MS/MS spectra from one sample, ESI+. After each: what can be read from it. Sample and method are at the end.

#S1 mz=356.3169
[310.3107, 1000] <C20H40NO+ (loss of CH2O2)>|[100.0758, 252] <C5H10NO+>|[293.2841, 240] <C20H37O+ (loss of CH5NO2)>|[97.1013, 231] <C7H13+>|[83.0857, 229] <C6H11+>|[275.2734, 203] <C20H35+ (loss of CH7NO3)>|[95.0856, 172] <C7H11+>|[81.0701, 142] <C6H9+>|[111.1170, 129] <C8H15+>|[135.1169, 125] <C10H15+>|[149.1327, 125] <C11H17+>|[121.1013, 114] <C9H13+>|[109.1012, 110] <C8H13+>|[114.0915, 100] <C6H12NO+>|[283.2829, 75]|[111.0805, 69] <C7H11O+>|[107.0857, 65] <C8H11+>|[85.1013, 64] <C6H13+>|[117.1024, 62]|[125.0959, 57] <C8H13O+>|[128.1071, 55] <C7H14NO+>|[139.1117, 55] <C9H15O+>|[97.0649, 54] <C6H9O+>|[123.1170, 53] <C9H15+>|[163.1484, 51] <C12H19+>|[86.0603, 46] <C4H8NO+>|[93.0702, 45] <C7H9+>|[191.1792, 44] <C14H23+>
-> Ion C21H42NO3+, likely [M+H]+ of C21H41NO3; structure open. RT = 387 s

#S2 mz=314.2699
[279.2322, 1000] <C18H31O2+ (loss of H2O + NH3)>|[95.0492, 871] <C6H7O+>|[297.2428, 363] <C18H33O3+ (loss of NH3)>|[221.1903, 335] <C15H25O+ (loss of C3H11NO2)>|[268.0974, 195]|[273.1846, 127]|[81.0701, 118] <C6H9+>|[121.1013, 115] <C9H13+>|[261.2217, 109] <C18H29O+ (loss of 2 H2O + NH3)>|[95.0855, 100] <C7H11+>|[243.2105, 91] <C18H27+ (loss of H9NO3)>|[286.1078, 88]|[109.1012, 82] <C8H13+>|[133.1010, 80] <C10H13+>|[83.0857, 72] <C6H11+>|[85.1014, 60] <C6H13+>|[123.0807, 55] <C8H11O+>|[141.1271, 55] <C9H17O+>|[97.1013, 55] <C7H13+>|[123.1173, 51] <C9H15+>|[177.1637, 51]|[255.1746, 50]|[107.0857, 46] <C8H11+>|[135.1170, 45] <C10H15+>|[93.0700, 45] <C7H9+>|[109.0651, 45] <C7H9O+>|[99.0805, 44] <C6H11O+>|[113.0961, 44] <C7H13O+>
-> Ion C18H36NO3+, likely [M+NH4]+ of C18H32O3; structure open. RT = 361 s.
Possible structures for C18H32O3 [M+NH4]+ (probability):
  4% CCCCCCCCCCC(=O)CCC(=O)CCC(C)=O (in silico)
  3% octadecane-3,6,9-trione, CCCCCCCCCC(=O)CCC(=O)CCC(=O)CC
  3% 15,15-dimethylhexadecane-2,5,13-trione, CC(=O)CCC(=O)CCCCCCCC(=O)CC(C)(C)C
  90% not listed

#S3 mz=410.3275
[357.2795, 1000] <C24H37O2+ (loss of 2 H2O + NH3)>|[347.2950, 903] <C23H39O2+ (loss of CH5NO2)>|[375.2903, 552] <C24H39O3+ (loss of H2O + NH3)>|[393.3011, 228] <C24H41O4+ (loss of NH3)>|[235.1696, 210] <C15H23O2+>|[95.0857, 191] <C7H11+>|[221.1539, 182] <C14H21O2+>|[99.0441, 178] <C5H7O2+>|[109.1013, 133] <C8H13+>|[81.0700, 128] <C6H9+>|[207.1388, 123] <C13H19O2+>|[107.0858, 99] <C8H11+>|[181.1219, 95] <C11H17O2+>|[217.1226, 94] <C14H17O2+>|[83.0857, 91] <C6H11+>|[329.2822, 82]|[97.0651, 79] <C6H9O+>|[217.1588, 77] <C15H21O+>|[161.1330, 75] <C12H17+>|[123.1172, 72] <C9H15+>|[93.0701, 72] <C7H9+>|[147.1170, 69] <C11H15+>|[121.1013, 67] <C9H13+>|[145.1007, 66] <C11H13+>|[135.1167, 60] <C10H15+>|[245.1548, 58]|[149.1329, 57] <C11H17+>|[219.2109, 57] <C16H27+>
-> Ion C24H44NO4+, likely [M+NH4]+ of C24H40O4; structure open. RT = 383 s

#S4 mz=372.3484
[97.1013, 1000] <C7H13+>|[83.0857, 816] <C6H11+>|[95.0856, 706] <C7H11+>|[81.0701, 598] <C6H9+>|[111.1168, 570] <C8H15+>|[319.2995, 500] <C22H39O+ (loss of 2 H2O + NH3)>|[109.1013, 482] <C8H13+>|[354.3391, 378]|[355.3221, 295] <C22H43O3+ (loss of NH3)>|[123.1169, 284] <C9H15+>|[301.2891, 203] <C22H37+ (loss of H9NO3)>|[135.1166, 201] <C10H15+>|[125.1325, 200] <C9H17+>|[121.1014, 195] <C9H13+>|[147.1170, 175] <C11H15+>|[336.3273, 172] <C22H42NO+ (loss of 2 H2O)>|[95.0159, 169]|[175.1481, 168] <C13H19+>|[133.1011, 167] <C10H13+>|[85.1013, 160] <C6H13+>|[107.0855, 159] <C8H11+>|[149.1327, 145] <C11H17+>|[161.1325, 145] <C12H17+>|[93.0699, 135] <C7H9+>|[137.1327, 133] <C10H17+>|[125.0964, 132] <C8H13O+>|[337.3103, 117] <C22H41O2+ (loss of H2O + NH3)>|[119.0855, 105] <C9H11+>
-> Ion formula C22H46NO3+; adduct and structure open. RT = 362 s

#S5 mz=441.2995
[339.2323, 1000] <C23H31O2+>|[423.2899, 780] <C28H39O3+ (loss of H2O)>|[283.1693, 256] <C19H23O2+>|[227.1074, 224] <C15H15O2+>|[395.2954, 117] <C27H39O2+ (loss of CH2O2)>|[267.1737, 106] <C19H23O+>|[323.2380, 99] <C23H31O+>|[95.0856, 83] <C7H11+>|[337.2170, 81] <C23H29O2+>|[211.1120, 70] <C15H15O+>|[109.1014, 66] <C8H13+>|[81.0702, 66] <C6H9+>|[311.1642, 60] <C20H23O3+>|[311.2375, 49] <C22H31O+>|[423.3528, 47]|[97.1014, 47] <C7H13+>|[341.2116, 45] <C22H29O3+>|[385.2374, 42] <C24H33O4+ (loss of C4H8)>|[83.0858, 40] <C6H11+>|[123.1170, 37]|[282.2811, 28]|[135.1168, 28]|[301.1794, 27]|[281.1530, 27]|[119.0852, 27]|[315.3683, 25]|[85.0763, 24]|[121.1012, 24]
-> Ion formula C28H41O4+; adduct and structure open. RT = 389 s

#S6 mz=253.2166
[253.2164, 1000] <precursor>|[99.0441, 329] <C5H7O2+>|[85.0286, 157] <C4H5O2+>|[155.1068, 97] <C9H15O2+ (loss of C7H14)>|[95.0856, 96] <C7H11+>|[109.1013, 70] <C8H13+>|[81.0702, 67] <C6H9+>|[83.0857, 63] <C6H11+>|[127.0755, 56] <C7H11O2+>|[235.2056, 40] <C16H27O+ (loss of H2O)>|[97.1013, 38] <C7H13+>|[153.1279, 33] <C10H17O+>|[97.0650, 31] <C6H9O+>|[123.1167, 30] <C9H15+>|[113.0595, 27] <C6H9O2+>|[179.1428, 26] <C12H19O+ (loss of C4H10O)>|[183.1386, 24] <C11H19O2+ (loss of C5H10)>|[137.1320, 24] <C10H17+>|[107.0855, 24] <C8H11+>|[85.0650, 23] <C5H9O+>|[121.1012, 21] <C9H13+>|[135.1168, 20] <C10H15+>|[85.1012, 20] <C6H13+>|[141.0910, 20] <C8H13O2+>|[93.0700, 19] <C7H9+>|[137.0963, 19] <C9H13O+>|[123.0807, 19] <C8H11O+>|[217.1954, 16] <C16H25+ (loss of 2 H2O)>
-> Ion formula C16H29O2+; adduct and structure open. RT = 371 s

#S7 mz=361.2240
[129.0183, 1000] <C5H5O4+>|[185.0809, 533] <C9H13O4+>|[157.0133, 76] <C6H5O5+>|[97.1013, 69] <C7H13+>|[139.0027, 41]|[149.0235, 37]|[164.0787, 30]|[163.0755, 29]|[109.1013, 24]|[95.0855, 21]|[259.1500, 20]|[111.0077, 18]|[81.0700, 15]|[105.0336, 13]|[83.0858, 13]|[123.1171, 12]|[343.2266, 12]|[344.1921, 12]|[95.0161, 11]|[121.1014, 10]
-> Tributyl citrate, CCCCOC(=O)CC(O)(CC(=O)OCCCC)C(=O)OCCCC or a close isomer (C18H32O7, [M+H]+). Class: Carboxylic acids and derivatives. RT = 360 s.
Possible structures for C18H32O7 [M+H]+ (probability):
  29% Tributyl citrate, CCCCOC(=O)CC(O)(CC(=O)OCCCC)C(=O)OCCCC
  4% tris(2-methylpropyl) 2-hydroxypropane-1,2,3-tricarboxylate, CC(C)COC(=O)CC(O)(CC(=O)OCC(C)C)C(=O)OCC(C)C
  67% not listed

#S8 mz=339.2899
[321.2795, 1000] <C21H37O2+ (loss of H2O)>|[109.1012, 793] <C8H13+>|[95.0856, 540] <C7H11+>|[151.1483, 491] <C11H19+>|[123.1169, 488] <C9H15+>|[81.0701, 294] <C6H9+>|[121.1012, 276] <C9H13+>|[97.1012, 243] <C7H13+>|[149.1327, 220] <C11H17+>|[137.0964, 210] <C9H13O+>|[107.0856, 204] <C8H11+>|[303.2693, 189] <C21H35O+ (loss of 2 H2O)>|[163.1483, 181] <C12H19+>|[135.1169, 180] <C10H15+>|[83.0858, 176] <C6H11+>|[191.1796, 175]|[137.1324, 155] <C10H17+>|[111.0805, 139] <C7H11O+>|[139.1117, 137] <C9H15O+>|[111.1169, 123] <C8H15+>|[127.1121, 121]|[179.1434, 103] <C12H19O+>|[285.2584, 98]|[93.0699, 95] <C7H9+>|[177.1643, 94]|[161.1327, 94] <C12H17+>|[85.0649, 90]|[167.1433, 84] <C11H19O+>
-> Level 3: related to FA 18:2, with +C3H6O (+58.0419 Da). Formula C21H38O3, [M+H]+. The formula is firmer than the structure. RT = 369 s

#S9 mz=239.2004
[99.0441, 1000] <C5H7O2+>|[239.2007, 736] <precursor>|[139.1118, 224] <C9H15O+>|[127.0754, 215] <C7H11O2+>|[101.0962, 166] <C6H13O+>|[167.1431, 166] <C11H19O+ (loss of C4H8O)>|[85.0286, 162] <C4H5O2+>|[97.0649, 154] <C6H9O+>|[221.1902, 138] <C15H25O+ (loss of H2O)>|[95.0856, 88] <C7H11+>|[83.0857, 85] <C6H11+>|[81.0701, 83] <C6H9+>|[109.1012, 68] <C8H13+>|[155.1067, 66] <C9H15O2+ (loss of C6H12)>|[123.1168, 46] <C9H15+>|[85.1013, 40]|[83.0493, 39]|[93.0700, 34]|[113.0599, 31]|[137.0962, 31]|[111.1169, 30]|[97.1012, 29]|[123.0805, 29]|[137.1325, 26]|[109.0649, 24]|[193.1952, 23]|[79.0545, 23]|[151.1120, 23]
-> Ion formula C15H27O2+; adduct and structure open. RT = 361 s

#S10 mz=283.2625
[95.0856, 1000] <C7H11+>|[83.0857, 880] <C6H11+>|[135.1168, 834] <C10H15+>|[247.2422, 826] <C18H31+ (loss of 2 H2O)>|[97.1012, 814] <C7H13+>|[81.0701, 792] <C6H9+>|[121.1012, 754] <C9H13+>|[149.1326, 658] <C11H17+>|[109.1012, 612] <C8H13+>|[107.0855, 527] <C8H11+>|[265.2527, 524] <C18H33O+ (loss of H2O)>|[85.1013, 516] <C6H13+>|[163.1482, 447]|[97.0649, 414] <C6H9O+>|[93.0699, 410] <C7H9+>|[283.2614, 389] <precursor>|[139.1118, 368] <C9H15O+>|[123.1169, 354] <C9H15+>|[125.0961, 346] <C8H13O+>|[111.1168, 329] <C8H15+>|[177.1638, 328]|[111.0805, 323] <C7H11O+>|[153.1276, 280] <C10H17O+>|[191.1795, 240]|[167.1432, 205] <C11H19O+>|[137.1326, 148] <C10H17+>|[115.0755, 146] <C6H11O2+>|[181.1587, 143] <C12H21O+>
-> Ion formula C18H35O2+; adduct and structure open. RT = 364 s

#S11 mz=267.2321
[267.2318, 1000] <precursor>|[99.0441, 829] <C5H7O2+>|[155.1067, 333] <C9H15O2+>|[95.0856, 284] <C7H11+>|[167.1431, 283] <C11H19O+>|[127.0754, 247] <C7H11O2+>|[83.0857, 234] <C6H11+>|[101.0962, 221] <C6H13O+>|[81.0701, 190] <C6H9+>|[97.0648, 176] <C6H9O+>|[109.1013, 167] <C8H13+>|[85.0285, 145] <C4H5O2+>|[249.2215, 123] <C17H29O+ (loss of H2O)>|[97.1012, 120] <C7H13+>|[123.1168, 100] <C9H15+>|[111.1167, 56] <C8H15+>|[85.1013, 49] <C6H13+>|[183.1379, 45] <C11H19O2+ (loss of C6H12)>|[137.1328, 43] <C10H17+>|[93.0699, 40] <C7H9+>|[195.1743, 37] <C13H23O+ (loss of C4H8O)>|[79.0543, 35] <C6H7+>|[109.0647, 34] <C7H9O+>|[121.1012, 32]|[113.0598, 31]|[139.1114, 29]|[98.9843, 28]|[85.0648, 25]
-> Ion formula C17H31O2+; adduct and structure open. RT = 379 s

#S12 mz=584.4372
[89.0598, 1000] <C4H9O2+>|[133.0861, 730] <C6H13O3+>|[371.2281, 256] <C16H35O9+>|[177.1125, 250] <C8H17O4+>|[584.4387, 152] <precursor>|[399.2219, 122] <C17H35O10+>|[205.1074, 101] <C9H17O5+>|[87.0443, 97] <C4H7O2+>|[109.1015, 81] <C8H13+>|[123.1173, 81] <C9H15+>|[103.0390, 65] <C4H7O3+>|[95.0857, 61] <C7H11+>|[85.0762, 58]|[123.0807, 56] <C8H11O+>|[327.2029, 55]|[85.1011, 50] <C6H13+>|[294.9233, 48]|[255.2319, 43] <C16H31O2+>|[283.1732, 38]|[97.1012, 38]|[117.0546, 36]|[121.1006, 35]|[99.0443, 35]|[128.1185, 34]|[135.1161, 34]|[113.0598, 33]|[117.0914, 31]|[111.0439, 31]
-> Ion C29H62NO10+, likely [M+NH4]+ of C29H58O10; structure open. RT = 373 s.
Possible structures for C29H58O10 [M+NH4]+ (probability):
  11% CCCCCCCCCCCCC(=O)OCCOCCOCCOCCOCCOCCOCCOCCO (in silico)
  89% not listed

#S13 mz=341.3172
[86.0602, 1000] <C4H8NO+>|[103.0867, 528] <C4H11N2O+>|[85.0762, 361] <C4H9N2+>|[282.2795, 228]|[281.2953, 191]|[341.3178, 118] <precursor>|[95.0856, 48] <C7H11+>|[97.1014, 41] <C7H13+>|[81.0700, 38] <C6H9+>|[83.0858, 36] <C6H11+>|[299.3076, 27]|[95.0161, 26]|[323.3066, 24]|[109.1013, 23] <C8H13+>|[323.2393, 19]|[123.1167, 18] <C9H15+>|[143.0524, 18]|[300.2896, 15]|[107.0858, 15]|[169.0683, 15]|[121.1012, 14]|[98.1045, 13]|[96.0888, 12]|[111.1169, 12]|[85.1013, 12] <C6H13+>|[141.1274, 11]|[93.0699, 11]|[306.2878, 10]
-> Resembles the [M+H]+ spectrum of Ornithine-C16:0 (CCCCCCCCCCCCCCCC(=O)NC(CCCN)C(=O)O, m/z 371.3268); the precursor differs by -CH2O. Ion C20H41N2O2+, neutral C20H40N2O2. The scaffold is a hypothesis. RT = 382 s

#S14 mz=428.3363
[319.2998, 1000] <C22H39O+>|[336.3262, 817] <C22H42NO+ (loss of C2H4O4)>|[95.0857, 782] <C7H11+>|[109.1013, 654] <C8H13+>|[97.1013, 562] <C7H13+>|[81.0701, 558] <C6H9+>|[83.0856, 558] <C6H11+>|[271.1544, 490] <C14H23O5+>|[301.2894, 465] <C22H37+>|[121.0647, 346] <C8H9O+>|[121.1011, 308] <C9H13+>|[123.1169, 304] <C9H15+>|[85.1014, 291] <C6H13+>|[240.2323, 289] <C15H30NO+>|[111.1168, 265] <C8H15+>|[89.0598, 257]|[135.1169, 246] <C10H15+>|[107.0855, 225] <C8H11+>|[383.2229, 216]|[165.0912, 207] <C10H13O2+>|[171.1382, 204] <C10H19O2+>|[147.1171, 192] <C11H15+>|[137.1329, 183] <C10H17+>|[354.3351, 182]|[175.1484, 164] <C13H19+>|[93.0699, 159] <C7H9+>|[133.1013, 155] <C10H13+>|[125.1328, 136] <C9H17+>
-> Ion formula C24H46NO5+; adduct and structure open. RT = 373 s

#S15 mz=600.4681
[89.0598, 1000] <C4H9O2+>|[133.0860, 479] <C6H13O3+>|[85.1015, 154] <C6H13+>|[177.1126, 146] <C8H17O4+>|[583.4423, 80] <C30H63O10+ (loss of NH3)>|[97.1012, 68] <C7H13+>|[83.0859, 59] <C6H11+>|[257.2473, 57] <C16H33O2+>|[109.1016, 56]|[87.0442, 53] <C4H7O2+>|[117.0910, 51] <C6H13O2+>|[301.2756, 46]|[221.1385, 41] <C10H21O5+>|[415.2556, 39]|[107.0704, 31] <C4H11O3+>|[111.1170, 30] <C8H15+>|[111.0801, 30]|[123.0805, 29]|[430.2049, 29]|[564.6053, 28]|[101.0598, 27]|[213.2231, 26]|[123.1169, 26]|[151.8433, 25]|[121.1012, 25]|[95.0857, 25]
-> C30H62O10, [M+NH4]+: Polidocanol or an isomer (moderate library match). CCCCCCCCCCCCOCCOCCOCCOCCOCCOCCOCCOCCOCCO Chain isomers are possible. (Organic oxygen compounds > Organooxygen compounds). RT = 376 s

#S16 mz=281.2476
[281.2473, 1000] <precursor>|[85.0286, 807] <C4H5O2+>|[99.0441, 357] <C5H7O2+>|[95.0855, 123] <C7H11+>|[81.0700, 112] <C6H9+>|[83.0857, 103] <C6H11+>|[109.1014, 98] <C8H13+>|[97.1013, 91] <C7H13+>|[205.1950, 81] <C15H25+ (loss of C3H8O2)>|[123.1165, 76] <C9H15+>|[121.1011, 66] <C9H13+>|[85.1012, 62] <C6H13+>|[113.0597, 58] <C6H9O2+>|[97.0649, 54] <C6H9O+>|[135.1167, 54] <C10H15+>|[111.1166, 50] <C8H15+>|[127.0753, 42] <C7H11O2+>|[183.1383, 39] <C11H19O2+ (loss of C7H14)>|[93.0700, 39] <C7H9+>|[107.0856, 39] <C8H11+>|[149.1326, 39] <C11H17+>|[263.2382, 33]|[223.2059, 31]|[161.1320, 29]|[240.1015, 29]|[245.2263, 28]|[137.1335, 27]|[137.0963, 25]
-> Ion formula C18H33O2+; adduct and structure open. RT = 391 s

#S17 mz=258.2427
[230.2481, 1000] <C14H32NO+ (loss of CO)>|[258.2435, 547] <precursor>|[240.2325, 390] <C15H30NO+ (loss of H2O)>|[212.2374, 77] <C14H30N+ (loss of CH2O2)>|[167.0557, 38]|[85.1013, 29]|[240.2669, 19]|[149.0447, 14]|[86.0596, 10]
-> Ion C15H32NO2+, likely [M+H]+ of C15H31NO2; structure open. RT = 357 s

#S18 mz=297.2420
[95.0492, 1000] <C6H7O+>|[279.2320, 959] <C18H31O2+ (loss of H2O)>|[221.1902, 539] <C15H25O+ (loss of C3H8O2)>|[95.0856, 399] <C7H11+>|[81.0701, 339] <C6H9+>|[109.0648, 261] <C7H9O+>|[109.1012, 242] <C8H13+>|[121.1013, 210] <C9H13+>|[261.2216, 180] <C18H29O+ (loss of 2 H2O)>|[135.1168, 151] <C10H15+>|[83.0857, 149] <C6H11+>|[155.1430, 146] <C10H19O+>|[297.2432, 138] <precursor>|[107.0856, 134] <C8H11+>|[93.0700, 117] <C7H9+>|[97.1012, 112] <C7H13+>|[97.0648, 108] <C6H9O+>|[133.1012, 106] <C10H13+>|[123.1167, 102] <C9H15+>|[243.2106, 102] <C18H27+ (loss of 3 H2O)>|[85.1013, 92] <C6H13+>|[147.1169, 91] <C11H15+>|[85.0650, 88] <C5H9O+>|[161.1327, 87] <C12H17+>|[149.1326, 76] <C11H17+>|[119.0856, 74] <C9H11+>|[99.0441, 72] <C5H7O2+>|[203.1794, 71] <C15H23+ (loss of C3H10O3)>
-> Ion formula C18H33O3+; adduct and structure open. RT = 360 s

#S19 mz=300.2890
[282.2794, 1000] <C18H36NO+ (loss of H2O)>|[300.2900, 300] <precursor>|[100.0758, 138] <C5H10NO+>|[103.0391, 132]|[86.0602, 56] <C4H8NO+>|[89.0598, 23]|[265.2159, 21]|[95.0856, 14]|[283.2635, 14]|[83.0858, 14]|[133.0860, 12]|[283.1752, 12]|[118.0864, 12]|[97.1011, 11]|[81.0700, 11]
-> Ion formula C18H38NO2+; adduct and structure open. Possibly formed in the source. RT = 361 s

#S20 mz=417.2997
[149.0235, 1000] <C8H5O3+>|[83.0857, 205] <C6H11+>|[417.3037, 188] <precursor>|[85.1013, 175] <C6H13+>|[233.1541, 71] <C15H21O2+>|[125.1327, 63] <C9H17+>|[167.0342, 58] <C8H7O4+>|[327.1789, 24]|[89.0598, 22]|[95.0858, 19]|[399.3268, 16]|[387.1978, 15]|[81.0700, 15]|[107.0853, 12]|[85.0761, 12]|[169.0522, 11]|[284.8719, 11]|[242.2852, 10]
-> Tentative composition C26H41O4+. RT = 388 s

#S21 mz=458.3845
[270.2429, 1000] <C16H32NO2+>|[118.1227, 843] <C6H16NO+>|[83.0857, 331] <C6H11+>|[100.1121, 200] <C6H14N+>|[288.2535, 155] <C16H34NO3+>|[144.1020, 82] <C7H14NO2+>|[153.1274, 57] <C10H17O+>|[252.2323, 57] <C16H30NO+>|[339.2309, 55]|[135.1167, 53] <C10H15+>|[171.1381, 42] <C10H19O2+>|[109.1013, 33]|[107.0855, 26]|[97.0646, 26]|[81.0701, 25]|[95.0855, 23]|[93.0701, 20]|[142.1223, 16]|[97.1009, 15]|[185.1539, 14]|[119.0860, 14]|[253.2169, 13]|[458.3814, 13] <precursor>|[101.0960, 12]|[85.1012, 12]|[123.1169, 12]|[339.1971, 11]|[283.1681, 11]
-> Ion formula C26H52NO5+; adduct and structure open. RT = 376 s

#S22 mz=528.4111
[89.0598, 1000] <C4H9O2+>|[133.0860, 542] <C6H13O3+>|[177.1124, 200] <C8H17O4+>|[85.1014, 192] <C6H13+>|[371.2262, 88]|[511.3837, 83] <C26H55O9+ (loss of NH3)>|[130.1590, 79]|[87.0442, 67] <C4H7O2+>|[229.2172, 62] <C14H29O2+>|[83.0858, 34]|[117.0916, 33]|[273.2446, 33]|[221.1393, 29]|[131.0703, 27]|[141.1639, 26]|[99.1166, 25]|[97.1008, 23]|[109.1012, 21]|[185.1895, 21]|[130.0863, 20]|[294.9195, 20]|[121.1013, 19]|[265.2298, 17]|[103.0391, 17]|[97.0648, 16]|[107.0703, 16]|[118.0334, 16]
-> Ion C26H58NO9+, likely [M+NH4]+ of C26H54O9; structure open. Class: Organooxygen compounds. RT = 354 s.
Possible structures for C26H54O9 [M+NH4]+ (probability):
  46% CCCCCCCCCCOCCOCCOCCOCCOCCOCCOCCOCCO
  5% CC(C)CCCCCCCOCCOCCOCCOCCOCCOCCOCCOCCO
  49% not listed

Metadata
Mass spectrometer: Q Exactive
Run type: blank
Title: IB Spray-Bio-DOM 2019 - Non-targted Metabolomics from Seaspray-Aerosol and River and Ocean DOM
